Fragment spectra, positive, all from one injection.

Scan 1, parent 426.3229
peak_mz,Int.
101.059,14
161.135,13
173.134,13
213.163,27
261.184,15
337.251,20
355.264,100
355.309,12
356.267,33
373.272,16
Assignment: [M+NH4]+ of C24H40O5: cholic acid, CC(CCC(=O)O)C1CCC2C3C(O)CC4CC(O)CCC4(C)C3CC(O)C12C, or an isomer much like it. Likely class: Steroids and steroid derivatives. Retention 5.5 min.
Ranked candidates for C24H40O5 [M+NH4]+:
cholic acid, CC(CCC(=O)O)C1CCC2C3C(O)CC4CC(O)CCC4(C)C3CC(O)C12C 0.21
Muricholic acid, CC(CCC(=O)O)C1CCC2C3C(O)C(O)C4CC(O)CCC4(C)C3CCC12C 0.10
CC(CCC(=O)O)C1C(O)CC2C3C(O)CC4CCCCC4(C)C3CC(O)C21C 0.07
CC(CCC(=O)O)C1CC(O)C2C3CCC4CC(O)CCC4(C)C3C(O)CC12C 0.05
1,3,12-Trihydroxycholan-24-oic acid, CC(CCC(=O)O)C1CCC2C3CCC4CC(O)CC(O)C4(C)C3CC(O)C12C 0.04
none of these 0.53
Peak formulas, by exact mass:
101.059 = C5H9O2+
213.163 = C16H21+
337.251 = C24H33O+ (loss of H11NO4)
355.264 = C24H35O2+ (loss of H9NO3)
373.272 = C24H37O3+ (loss of 2 H2O + NH3)

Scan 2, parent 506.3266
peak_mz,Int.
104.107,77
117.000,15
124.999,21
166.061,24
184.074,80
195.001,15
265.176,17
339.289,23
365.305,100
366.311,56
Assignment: The ion is best explained as C25H49NO7P+. Retention 7.0 min.
Peak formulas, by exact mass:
104.107 = C5H14NO+
124.999 = C2H6O4P+
339.289 = C21H39O3+
365.305 = C23H41O3+
366.311 = C19H45NO3P+

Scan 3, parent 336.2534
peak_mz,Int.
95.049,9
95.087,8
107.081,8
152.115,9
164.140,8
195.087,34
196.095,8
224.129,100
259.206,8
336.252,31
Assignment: Ion formula C20H34NO3+; adduct and structure open. Retention 8.2 min.
Peak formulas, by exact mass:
95.049 = C6H7O+
224.129 = C12H18NO3+
259.206 = C18H27O+ (loss of C2H7NO2)
336.252 = precursor

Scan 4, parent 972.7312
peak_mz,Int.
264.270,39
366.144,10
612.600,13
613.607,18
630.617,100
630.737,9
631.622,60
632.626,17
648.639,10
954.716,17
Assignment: [M+H]+ of Hex2Cer 42:2;O2, C54H101NO13. Retention 8.4 min.
Peak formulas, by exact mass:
264.270 = C18H34N+
630.617 = C42H80NO2+

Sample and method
Study organism: Pseudomonas aeruginosa group
Acquired on: maXis
Material: sputum (uncultured)
Health: cystic fibrosis
Dataset: WinCF pH Experiments
